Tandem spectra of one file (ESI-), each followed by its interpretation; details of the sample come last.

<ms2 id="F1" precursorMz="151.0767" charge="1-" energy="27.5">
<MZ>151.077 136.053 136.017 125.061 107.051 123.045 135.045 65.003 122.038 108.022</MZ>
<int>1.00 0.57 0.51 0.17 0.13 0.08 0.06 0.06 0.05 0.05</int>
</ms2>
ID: The ion is C9H11O2-.
Annotated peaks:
- 65.003: C4HO- (loss of C5H10O)
- 107.051: C7H7O- (loss of C2H4O)
- 123.045: C7H7O2- (loss of C2H4)
- 125.061: C7H9O2- (loss of C2H2)
- 135.045: C8H7O2- (loss of CH4)
- 136.053: C8H8O2-•
- 151.077: C9H11O2- (precursor)

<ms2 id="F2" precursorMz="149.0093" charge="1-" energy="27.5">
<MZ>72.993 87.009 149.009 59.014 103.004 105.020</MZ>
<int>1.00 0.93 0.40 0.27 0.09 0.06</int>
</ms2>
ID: [M-H]- of Tartaric acid (C4H6O6); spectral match. O=C(O)C(O)C(O)C(=O)O. Belongs to Organic oxygen compounds > Organooxygen compounds.
Annotated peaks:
- 59.014: C2H3O2- acetate or sugar cross-ring ion
- 72.993: C2HO3- (loss of C2H4O3)
- 87.009: C3H3O3- (loss of CH2O3)
- 103.004: C3H3O4- (loss of CH2O2)
- 105.020: C3H5O4- (loss of CO2)
- 149.009: C4H5O6- (precursor)

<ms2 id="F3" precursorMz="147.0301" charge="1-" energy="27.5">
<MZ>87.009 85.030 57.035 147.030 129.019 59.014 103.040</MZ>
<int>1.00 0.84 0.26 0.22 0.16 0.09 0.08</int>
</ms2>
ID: Level 2: Citramalic acid | C5H8O5 | [M-H]- | CC(O)(CC(=O)O)C(=O)O. Belongs to Lipids and lipid-like molecules / Fatty Acyls.
Annotated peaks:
- 57.035: C3H5O- (loss of C2H2O4)
- 59.014: C2H3O2- acetate or sugar cross-ring ion
- 85.030: C4H5O2- (loss of CH2O3)
- 87.009: C3H3O3- (loss of C2H4O2)
- 103.040: C4H7O3- (loss of CO2)
- 129.019: C5H5O4- (loss of H2O)
- 147.030: C5H7O5- (precursor)

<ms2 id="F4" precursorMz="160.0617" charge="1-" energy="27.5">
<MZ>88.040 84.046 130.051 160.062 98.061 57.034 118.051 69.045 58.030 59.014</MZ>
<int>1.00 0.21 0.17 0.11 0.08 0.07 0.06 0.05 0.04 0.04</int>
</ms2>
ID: Likely formula C6H11NO4 ([M-H]-, ion C6H10NO4-).
Annotated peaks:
- 57.034: C3H5O-
- 58.030: C2H4NO-
- 59.014: C2H3O2-
- 84.046: C4H6NO- (loss of C2H4O3)
- 88.040: C3H6NO2- (loss of C3H4O2)
- 98.061: C5H8NO- (loss of CH2O3)
- 118.051: C4H8NO3- (loss of C2H2O)
- 130.051: C5H8NO3- (loss of CH2O)
- 160.062: C6H10NO4- (precursor)

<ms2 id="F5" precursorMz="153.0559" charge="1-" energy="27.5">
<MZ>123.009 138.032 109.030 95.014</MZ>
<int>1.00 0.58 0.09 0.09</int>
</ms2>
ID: Likely formula C8H10O3 ([M-H]-, ion C8H9O3-). Class: Phenols.
Annotated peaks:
- 95.014: C5H3O2- (loss of C3H6O)
- 109.030: C6H5O2- (loss of C2H4O)
- 138.032: C7H6O3-•
Candidates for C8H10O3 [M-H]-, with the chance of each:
- 0.22 Syringol, COc1cccc(OC)c1O
- 0.17 3,4-dimethoxyphenol, COc1ccc(O)cc1OC
- 0.03 2,5-Dimethoxyphenol, COc1ccc(OC)c(O)c1
- 0.58 none of these

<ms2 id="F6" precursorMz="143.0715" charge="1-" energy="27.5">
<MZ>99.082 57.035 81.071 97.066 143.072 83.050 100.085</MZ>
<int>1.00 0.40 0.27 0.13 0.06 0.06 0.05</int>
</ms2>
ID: The ion is C7H11O3-.
Annotated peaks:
- 57.035: C3H5O- (loss of C4H6O2)
- 81.071: C6H9- (loss of CH2O3)
- 83.050: C5H7O- (loss of C2H4O2)
- 97.066: C6H9O- (loss of CH2O2)
- 99.082: C6H11O- (loss of CO2)
- 143.072: C7H11O3- (precursor)

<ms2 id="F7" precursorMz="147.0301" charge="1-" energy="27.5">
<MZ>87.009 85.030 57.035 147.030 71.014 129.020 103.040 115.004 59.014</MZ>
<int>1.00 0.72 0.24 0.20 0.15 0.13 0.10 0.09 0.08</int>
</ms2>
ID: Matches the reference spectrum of Citramalic acid. Formula C5H8O5, ion [M-H]-, structure CC(O)(CC(=O)O)C(=O)O. Belongs to Fatty Acyls. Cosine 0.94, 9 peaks.
Annotated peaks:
- 57.035: C3H5O- (loss of C2H2O4)
- 59.014: C2H3O2- acetate or sugar cross-ring ion
- 85.030: C4H5O2- (loss of CH2O3)
- 87.009: C3H3O3- (loss of C2H4O2)
- 103.040: C4H7O3- (loss of CO2)
- 129.020: C5H5O4- (loss of H2O)
- 147.030: C5H7O5- (precursor)

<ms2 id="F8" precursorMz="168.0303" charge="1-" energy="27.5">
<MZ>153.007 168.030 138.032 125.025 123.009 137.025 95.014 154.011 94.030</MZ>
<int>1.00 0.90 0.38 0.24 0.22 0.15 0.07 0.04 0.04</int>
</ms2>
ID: Likely formula C7H7NO4 ([M-H]-, ion C7H6NO4-).
Annotated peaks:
- 94.030: C5H4NO- (loss of C2H2O3)
- 95.014: C5H3O2- (loss of C2H3NO2)
- 125.025: C6H5O3- (loss of HNCO)
- 168.030: C7H6NO4- (precursor)

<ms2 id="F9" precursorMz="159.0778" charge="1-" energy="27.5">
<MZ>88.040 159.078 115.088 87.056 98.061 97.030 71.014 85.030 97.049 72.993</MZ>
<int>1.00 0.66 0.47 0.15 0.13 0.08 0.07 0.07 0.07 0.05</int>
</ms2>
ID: Formula C6H12N2O3, ion [M-H]-. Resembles alanyl-L-alanine (CC(N)C(=O)NC(C)C(=O)O) but not peak for peak; possibly an isomer. Class: Organic acids and derivatives > Carboxylic acids and derivatives. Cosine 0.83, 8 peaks.
Annotated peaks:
- 87.056: C3H7N2O- (loss of C3H4O2)
- 88.040: C3H6NO2- (loss of C3H5NO)
- 98.061: C5H8NO- (loss of CH3NO2)
- 115.088: C5H11N2O- (loss of CO2)
- 159.078: C6H11N2O3- (precursor)

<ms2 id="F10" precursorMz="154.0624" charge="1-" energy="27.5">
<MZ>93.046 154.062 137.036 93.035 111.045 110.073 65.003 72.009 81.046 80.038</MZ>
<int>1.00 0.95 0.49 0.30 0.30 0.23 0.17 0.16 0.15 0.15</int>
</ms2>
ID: [M-H]- of C6H9N3O2. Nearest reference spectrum histidine, NC(Cc1c[nH]cn1)C(=O)O; the fit is partial, so an isomer is as likely. Class: Organic acids and derivatives > Carboxylic acids and derivatives.
Annotated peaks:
- 72.009: C2H2NO2- (loss of C4H6N2)
- 80.038: C4H4N2-•
- 81.046: C4H5N2- (loss of C2H3NO2)
- 93.046: C5H5N2- (loss of CH3NO2)
- 110.073: C5H8N3- (loss of CO2)
- 137.036: C6H5N2O2- (loss of NH3)
- 154.062: C6H8N3O2- (precursor)

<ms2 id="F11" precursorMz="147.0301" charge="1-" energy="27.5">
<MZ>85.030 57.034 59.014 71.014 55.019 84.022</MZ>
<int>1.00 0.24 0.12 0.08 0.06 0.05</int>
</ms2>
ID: Likely formula C5H8O5 ([M-H]-, ion C5H7O5-).
Annotated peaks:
- 55.019: C3H3O- (loss of C2H4O4)
- 57.034: C3H5O- (loss of C2H2O4)
- 59.014: C2H3O2- (loss of C3H4O3)
- 71.014: C3H3O2- (loss of C2H4O3)
- 85.030: C4H5O2- (loss of CH2O3)
Candidates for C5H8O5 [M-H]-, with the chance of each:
- 0.37 3,4-dihydroxy-5-oxopentanoic acid, O=CC(O)C(O)CC(=O)O
- 0.04 Ribono-1,4-lactone, O=C1OC(CO)C(O)C1O
- 0.04 2,3,4-trihydroxypent-4-enoic acid, C=C(O)C(O)C(O)C(=O)O
- 0.55 none of these

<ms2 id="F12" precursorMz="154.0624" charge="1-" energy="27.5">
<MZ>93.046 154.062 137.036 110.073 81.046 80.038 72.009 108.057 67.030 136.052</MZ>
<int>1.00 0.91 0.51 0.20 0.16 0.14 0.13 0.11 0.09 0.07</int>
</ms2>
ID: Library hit: histidine; C6H9N3O2; [M-H]-; NC(Cc1c[nH]cn1)C(=O)O. Class: Organic acids and derivatives / Carboxylic acids and derivatives.
Annotated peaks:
- 67.030: C3H3N2- (loss of C3H5NO2)
- 72.009: C2H2NO2- (loss of C4H6N2)
- 80.038: C4H4N2-•
- 81.046: C4H5N2- (loss of C2H3NO2)
- 93.046: C5H5N2- (loss of CH3NO2)
- 108.057: C5H6N3- (loss of CH2O2)
- 110.073: C5H8N3- (loss of CO2)
- 136.052: C6H6N3O- (loss of H2O)
- 137.036: C6H5N2O2- (loss of NH3)
- 154.062: C6H8N3O2- (precursor)

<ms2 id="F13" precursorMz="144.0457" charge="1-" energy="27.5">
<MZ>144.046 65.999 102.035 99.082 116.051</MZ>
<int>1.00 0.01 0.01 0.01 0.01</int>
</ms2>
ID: Likely formula C9H7NO ([M-H]-, ion C9H6NO-).
Annotated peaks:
- 65.999: C3NO- (loss of C6H6)
- 102.035: C7H4N- (loss of C2H2O)
- 116.051: C8H6N- (loss of CO)
- 144.046: C9H6NO- (precursor)
Candidates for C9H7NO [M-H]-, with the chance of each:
- 0.30 Isoquinolone, O=c1[nH]ccc2ccccc12
- 0.06 2-Hydroxyquinoline, O=c1ccc2ccccc2[nH]1
- 0.04 4-Hydroxyquinoline, Oc1ccnc2ccccc12
- 0.60 none of these

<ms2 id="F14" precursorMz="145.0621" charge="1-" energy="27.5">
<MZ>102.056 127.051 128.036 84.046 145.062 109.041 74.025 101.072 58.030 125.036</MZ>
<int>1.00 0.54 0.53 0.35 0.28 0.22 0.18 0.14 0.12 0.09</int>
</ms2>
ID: Glutamine, C5H10N2O3, [M-H]-, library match (level 2). SMILES N=C(O)CCC(N)C(=O)O. Class: Organic acids and derivatives > Carboxylic acids and derivatives.
Annotated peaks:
- 58.030: C2H4NO- (loss of C3H5NO2)
- 74.025: C2H4NO2- glycinate
- 84.046: C4H6NO- (loss of CH3NO2)
- 101.072: C4H9N2O- (loss of CO2)
- 102.056: C4H8NO2- (loss of HNCO)
- 109.041: C5H5N2O- (loss of 2 H2O)
- 127.051: C5H7N2O2- (loss of H2O)
- 128.036: C5H6NO3- (loss of NH3)
- 145.062: C5H9N2O3- (precursor)

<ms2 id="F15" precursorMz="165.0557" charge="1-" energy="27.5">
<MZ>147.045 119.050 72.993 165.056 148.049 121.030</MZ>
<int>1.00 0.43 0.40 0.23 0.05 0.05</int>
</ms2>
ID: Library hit: 3-phenyllactic acid; C9H10O3; [M-H]-; O=C(O)C(O)Cc1ccccc1. Class: Phenylpropanoids and polyketides / Phenylpropanoic acids.
Annotated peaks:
- 72.993: C2HO3- (loss of C7H8)
- 119.050: C8H7O- (loss of CH2O2)
- 147.045: C9H7O2- (loss of H2O)
- 165.056: C9H9O3- (precursor)

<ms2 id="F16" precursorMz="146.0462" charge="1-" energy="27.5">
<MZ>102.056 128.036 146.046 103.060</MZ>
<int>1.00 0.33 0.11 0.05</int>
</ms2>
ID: Formula C5H9NO4 ([M-H]-), rings plus double bonds: 2. No structure assigned.
Annotated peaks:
- 102.056: C4H8NO2- (loss of CO2)
- 128.036: C5H6NO3- (loss of H2O)
- 146.046: C5H8NO4- (precursor)

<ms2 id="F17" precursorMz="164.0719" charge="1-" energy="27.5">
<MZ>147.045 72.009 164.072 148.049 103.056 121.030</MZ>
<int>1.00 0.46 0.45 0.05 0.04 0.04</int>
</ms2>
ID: Phenylalanine, C9H11NO2, [M-H]-, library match (level 2). SMILES c1cccc(CC(N)C(=O)O)c1. Class: Organic acids and derivatives > Carboxylic acids and derivatives. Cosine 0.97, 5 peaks.
Annotated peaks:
- 72.009: C2H2NO2- (loss of C7H8)
- 121.030: C7H5O2- (loss of C2H5N)
- 147.045: C9H7O2- (loss of NH3)
- 164.072: C9H10NO2- (precursor)

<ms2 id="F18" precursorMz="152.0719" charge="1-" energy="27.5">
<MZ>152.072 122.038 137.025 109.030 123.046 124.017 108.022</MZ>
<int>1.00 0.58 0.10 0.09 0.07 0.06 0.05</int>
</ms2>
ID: C8H11NO2, seen as [M-H]-. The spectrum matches Dopamine, NCCc1ccc(O)c(O)c1 (MSI level 2). Belongs to Benzenoids / Phenols. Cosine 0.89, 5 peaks.
Annotated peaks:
- 122.038: C7H6O2-•
- 123.046: C7H7O2- (loss of CH3N)
- 152.072: C8H10NO2- (precursor)

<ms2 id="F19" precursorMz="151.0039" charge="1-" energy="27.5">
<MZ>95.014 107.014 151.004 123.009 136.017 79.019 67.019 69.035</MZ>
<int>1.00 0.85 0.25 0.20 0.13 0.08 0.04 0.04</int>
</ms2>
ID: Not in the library, but it fragments like Tioxolone (O=c1oc2cc(O)ccc2s1) offset by -15.9772 = +O -S. 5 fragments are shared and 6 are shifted. So [M-H]- of C7H4O4. The link is tentative.
Annotated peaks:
- 67.019: C4H3O- (loss of C3O3)
- 79.019: C5H3O- (loss of C2O3)
- 95.014: C5H3O2- (loss of C2O2)
- 151.004: C7H3O4- (precursor)

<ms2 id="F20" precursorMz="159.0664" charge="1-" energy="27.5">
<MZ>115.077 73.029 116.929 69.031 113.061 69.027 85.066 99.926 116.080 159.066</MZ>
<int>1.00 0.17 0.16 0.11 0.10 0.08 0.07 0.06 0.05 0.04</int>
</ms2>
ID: The ion is C7H11O4-.
Annotated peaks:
- 73.029: C3H5O2- (loss of C4H6O2)
- 85.066: C5H9O- (loss of C2H2O3)
- 113.061: C6H9O2- (loss of CH2O2)
- 115.077: C6H11O2- (loss of CO2)
- 159.066: C7H11O4- (precursor)

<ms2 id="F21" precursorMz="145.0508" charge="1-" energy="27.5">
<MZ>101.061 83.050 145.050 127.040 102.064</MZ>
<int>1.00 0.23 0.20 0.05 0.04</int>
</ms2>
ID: The ion is C6H9O4-. Class: Fatty Acyls.
Annotated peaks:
- 83.050: C5H7O- (loss of CH2O3)
- 101.061: C5H9O2- (loss of CO2)
- 127.040: C6H7O3- (loss of H2O)
- 145.050: C6H9O4- (precursor)

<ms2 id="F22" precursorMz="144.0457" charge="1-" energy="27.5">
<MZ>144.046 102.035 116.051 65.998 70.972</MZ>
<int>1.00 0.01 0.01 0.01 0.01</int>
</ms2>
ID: Likely formula C9H7NO ([M-H]-, ion C9H6NO-).
Annotated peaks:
- 65.998: C3NO- (loss of C6H6)
- 102.035: C7H4N- (loss of C2H2O)
- 116.051: C8H6N- (loss of CO)
- 144.046: C9H6NO- (precursor)
Candidates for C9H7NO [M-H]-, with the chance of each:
- 0.29 Benzoylacetonitrile, N#CCC(=O)c1ccccc1
- 0.10 4-Hydroxyquinoline, Oc1ccnc2ccccc12
- 0.61 none of these

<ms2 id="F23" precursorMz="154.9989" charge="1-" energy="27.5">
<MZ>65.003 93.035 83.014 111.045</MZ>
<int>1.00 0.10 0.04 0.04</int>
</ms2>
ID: Likely formula C6H4O5 ([M-H]-, ion C6H3O5-).
Annotated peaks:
- 65.003: C4HO- (loss of C2H2O4)
- 83.014: C4H3O2- (loss of C2O3)

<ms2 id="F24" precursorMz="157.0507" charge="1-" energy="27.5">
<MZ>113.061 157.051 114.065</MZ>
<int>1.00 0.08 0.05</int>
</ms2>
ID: The ion is C7H9O4-.
Annotated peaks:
- 113.061: C6H9O2- (loss of CO2)
- 157.051: C7H9O4- (precursor)

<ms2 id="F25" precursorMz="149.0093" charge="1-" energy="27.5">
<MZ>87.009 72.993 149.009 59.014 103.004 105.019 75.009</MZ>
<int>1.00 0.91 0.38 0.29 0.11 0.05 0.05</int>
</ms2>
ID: Putatively Tartaric acid (C4H6O6, [M-H]-): O=C(O)C(O)C(O)C(=O)O. Compound class: Organic oxygen compounds > Organooxygen compounds.
Annotated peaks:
- 59.014: C2H3O2- acetate or sugar cross-ring ion
- 72.993: C2HO3- (loss of C2H4O3)
- 75.009: C2H3O3- (loss of C2H2O3)
- 87.009: C3H3O3- (loss of CH2O3)
- 103.004: C3H3O4- (loss of CH2O2)
- 105.019: C3H5O4- (loss of CO2)
- 149.009: C4H5O6- (precursor)

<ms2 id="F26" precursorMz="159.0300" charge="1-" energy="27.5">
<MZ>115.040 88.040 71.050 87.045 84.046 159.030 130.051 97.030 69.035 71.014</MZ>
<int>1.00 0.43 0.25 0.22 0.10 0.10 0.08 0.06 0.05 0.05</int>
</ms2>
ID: Likely formula C6H8O5 ([M-H]-, ion C6H7O5-).
Annotated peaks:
- 69.035: C4H5O- (loss of C2H2O4)
- 71.014: C3H3O2- (loss of C3H4O3)
- 71.050: C4H7O- (loss of C2O4)
- 87.045: C4H7O2- (loss of C2O3)
- 97.030: C5H5O2- (loss of CH2O3)
- 115.040: C5H7O3- (loss of CO2)
- 159.030: C6H7O5- (precursor)

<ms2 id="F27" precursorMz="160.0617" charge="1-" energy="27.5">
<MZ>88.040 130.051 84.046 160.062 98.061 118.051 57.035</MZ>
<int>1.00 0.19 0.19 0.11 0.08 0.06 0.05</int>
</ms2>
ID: Likely formula C6H11NO4 ([M-H]-, ion C6H10NO4-). Class: Carboxylic acids and derivatives.
Annotated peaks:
- 57.035: C3H5O-
- 84.046: C4H6NO- (loss of C2H4O3)
- 88.040: C3H6NO2- (loss of C3H4O2)
- 98.061: C5H8NO- (loss of CH2O3)
- 118.051: C4H8NO3- (loss of C2H2O)
- 130.051: C5H8NO3- (loss of CH2O)
- 160.062: C6H10NO4- (precursor)
Candidates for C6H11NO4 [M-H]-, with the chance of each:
- 0.25 2-acetamido-3-hydroxy-2-methylpropanoic acid, CC(=O)NC(C)(CO)C(=O)O
- 0.05 2-[acetyl(methyl)amino]-3-hydroxypropanoic acid, CC(=O)N(C)C(CO)C(=O)O
- 0.70 none of these

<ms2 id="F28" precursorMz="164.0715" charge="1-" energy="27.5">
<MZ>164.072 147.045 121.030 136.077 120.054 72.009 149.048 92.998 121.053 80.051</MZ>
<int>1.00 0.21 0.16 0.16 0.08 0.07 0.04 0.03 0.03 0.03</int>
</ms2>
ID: Likely formula C9H11NO2 ([M-H]-, ion C9H10NO2-).
Annotated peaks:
- 72.009: C2H2NO2- (loss of C7H8)
- 80.051: C5H6N- (loss of C4H4O2)
- 121.030: C7H5O2- (loss of C2H5N)
- 121.053: C7H7NO-•
- 136.077: C8H10NO- (loss of CO)
- 147.045: C9H7O2- (loss of NH3)
- 164.072: C9H10NO2- (precursor)

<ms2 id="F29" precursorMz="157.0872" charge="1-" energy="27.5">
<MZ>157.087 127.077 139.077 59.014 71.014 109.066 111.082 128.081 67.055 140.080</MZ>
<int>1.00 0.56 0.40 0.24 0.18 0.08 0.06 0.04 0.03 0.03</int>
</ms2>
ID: The ion is C8H13O3-.
Annotated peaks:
- 59.014: C2H3O2- (loss of C6H10O)
- 67.055: C5H7- (loss of C3H6O3)
- 71.014: C3H3O2- (loss of C5H10O)
- 109.066: C7H9O- (loss of CH4O2)
- 111.082: C7H11O- (loss of CH2O2)
- 127.077: C7H11O2- (loss of CH2O)
- 139.077: C8H11O2- (loss of H2O)
- 157.087: C8H13O3- (precursor)

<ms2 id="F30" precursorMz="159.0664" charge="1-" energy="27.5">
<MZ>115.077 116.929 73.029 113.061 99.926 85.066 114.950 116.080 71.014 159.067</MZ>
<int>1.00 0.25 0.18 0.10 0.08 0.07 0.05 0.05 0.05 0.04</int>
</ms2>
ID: The ion is C7H11O4-.
Annotated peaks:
- 71.014: C3H3O2- (loss of C4H8O2)
- 73.029: C3H5O2- (loss of C4H6O2)
- 85.066: C5H9O- (loss of C2H2O3)
- 113.061: C6H9O2- (loss of CH2O2)
- 115.077: C6H11O2- (loss of CO2)
- 159.067: C7H11O4- (precursor)

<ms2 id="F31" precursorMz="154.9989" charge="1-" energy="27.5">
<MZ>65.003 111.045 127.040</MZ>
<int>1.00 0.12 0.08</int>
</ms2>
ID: Likely formula C6H4O5 ([M-H]-, ion C6H3O5-).
Annotated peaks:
- 65.003: C4HO- (loss of C2H2O4)

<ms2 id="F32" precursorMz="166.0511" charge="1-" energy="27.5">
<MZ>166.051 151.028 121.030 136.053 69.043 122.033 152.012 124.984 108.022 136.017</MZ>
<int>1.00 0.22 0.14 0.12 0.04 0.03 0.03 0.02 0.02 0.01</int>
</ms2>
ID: Likely formula C8H9NO3 ([M-H]-, ion C8H8NO3-). Class: Phenols.
Annotated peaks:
- 121.030: C7H5O2- (loss of CH3NO)
- 151.028: C7H5NO3-•
- 166.051: C8H8NO3- (precursor)
Candidates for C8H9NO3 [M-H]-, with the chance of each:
- 0.16 4-ethyl-2-nitrophenol, CCc1ccc(O)c([N+](=O)[O-])c1
- 0.84 none of these

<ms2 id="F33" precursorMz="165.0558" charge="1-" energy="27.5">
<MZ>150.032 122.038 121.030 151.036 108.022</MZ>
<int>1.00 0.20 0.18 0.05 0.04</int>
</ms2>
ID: The ion is C9H9O3-. Class: Phenols.
Annotated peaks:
- 121.030: C7H5O2- (loss of C2H4O)
- 122.038: C7H6O2-•
- 150.032: C8H6O3-•

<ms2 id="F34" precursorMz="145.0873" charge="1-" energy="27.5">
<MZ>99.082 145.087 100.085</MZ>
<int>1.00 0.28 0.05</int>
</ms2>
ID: The ion is C7H13O3-.
Annotated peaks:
- 99.082: C6H11O- (loss of CH2O2)
- 145.087: C7H13O3- (precursor)

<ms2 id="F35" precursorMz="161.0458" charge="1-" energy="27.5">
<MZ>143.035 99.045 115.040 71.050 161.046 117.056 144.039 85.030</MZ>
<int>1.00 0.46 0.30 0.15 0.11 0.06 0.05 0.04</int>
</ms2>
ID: The ion is C6H9O5-. Class: Fatty Acyls.
Annotated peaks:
- 71.050: C4H7O- (loss of C2H2O4)
- 85.030: C4H5O2- (loss of C2H4O3)
- 99.045: C5H7O2- (loss of CH2O3)
- 115.040: C5H7O3- (loss of CH2O2)
- 117.056: C5H9O3- (loss of CO2)
- 143.035: C6H7O4- (loss of H2O)
- 161.046: C6H9O5- (precursor)

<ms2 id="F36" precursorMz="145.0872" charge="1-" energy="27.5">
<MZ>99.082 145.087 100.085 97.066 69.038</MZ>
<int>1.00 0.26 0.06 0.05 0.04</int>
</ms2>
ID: The ion is C7H13O3-.
Annotated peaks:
- 97.066: C6H9O- (loss of CH4O2)
- 99.082: C6H11O- (loss of CH2O2)
- 145.087: C7H13O3- (precursor)

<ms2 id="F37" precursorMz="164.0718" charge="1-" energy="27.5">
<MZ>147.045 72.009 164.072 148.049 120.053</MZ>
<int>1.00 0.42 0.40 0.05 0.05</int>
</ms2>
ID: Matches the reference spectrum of Phenylalanine. Formula C9H11NO2, ion [M-H]-, structure NC(Cc1ccccc1)C(=O)O. Belongs to Carboxylic acids and derivatives.
Annotated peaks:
- 72.009: C2H2NO2- (loss of C7H8)
- 147.045: C9H7O2- (loss of NH3)
- 164.072: C9H10NO2- (precursor)

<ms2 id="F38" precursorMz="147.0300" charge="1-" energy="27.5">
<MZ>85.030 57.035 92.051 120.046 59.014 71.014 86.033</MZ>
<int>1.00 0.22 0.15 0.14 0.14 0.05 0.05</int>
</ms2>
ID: Likely formula C5H8O5 ([M-H]-, ion C5H7O5-).
Annotated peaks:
- 57.035: C3H5O- (loss of C2H2O4)
- 59.014: C2H3O2- (loss of C3H4O3)
- 71.014: C3H3O2- (loss of C2H4O3)
- 85.030: C4H5O2- (loss of CH2O3)
Candidates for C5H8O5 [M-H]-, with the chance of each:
- 0.37 3,4-dihydroxy-5-oxopentanoic acid, O=CC(O)C(O)CC(=O)O
- 0.04 Ribono-1,4-lactone, O=C1OC(CO)C(O)C1O
- 0.04 2,3,4-trihydroxypent-4-enoic acid, C=C(O)C(O)C(O)C(=O)O
- 0.55 none of these

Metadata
Study organism: Persicaria chinensis
Acquired on: Q Exactive
Study: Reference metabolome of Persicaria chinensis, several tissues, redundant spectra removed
